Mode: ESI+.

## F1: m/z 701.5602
186.0776 12
185.0765 28
184.0733 100 C5H15NO4P+
124.9995 2
86.0962 3
Interpretation: Lipid: SM 34:2;O2 (C39H77N2O6P, [M+H]+). Eluted at 22.5 min.

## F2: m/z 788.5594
458.2764 1
396.3187 1
310.2738 18 C19H36NO2+
267.2679 67 C18H35O+
266.2841 3
185.0762 3
184.0730 100 C5H15NO4P+
124.9998 3
114.0552 2
109.1010 3
97.1009 2
95.0857 4
86.0963 5 C5H12N+
86.0601 2
81.0699 3
71.0491 2
Interpretation: [M+H]+ of PC O-38:8, C46H78NO7P (rule-based lipid annotation). Sum composition; the individual chains are not resolved. Eluted at 22.6 min.

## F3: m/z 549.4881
549.4869 100 C35H65O4+ precursor
239.2363 14 C16H31O+
237.2208 20 C16H29O+
149.1320 9 C11H17+
137.1320 13 C10H17+
135.1164 22 C10H15+
123.1163 21 C9H15+
121.1007 23 C9H13+
111.1164 10 C8H15+
109.1007 29 C8H13+
97.1008 22 C7H13+
95.0852 50 C7H11+
85.1009 18 C6H13+
83.0852 31 C6H11+
81.0696 40 C6H9+
71.0853 20 C5H11+
69.0696 19 C5H9+
67.0540 17 C5H7+
Interpretation: Composition C35H65O4+; not identified further. Confidence 1.00. Eluted at 22.6 min.

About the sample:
Source: Homo sapiens
Instrument: Orbitrap Eclipse
Material: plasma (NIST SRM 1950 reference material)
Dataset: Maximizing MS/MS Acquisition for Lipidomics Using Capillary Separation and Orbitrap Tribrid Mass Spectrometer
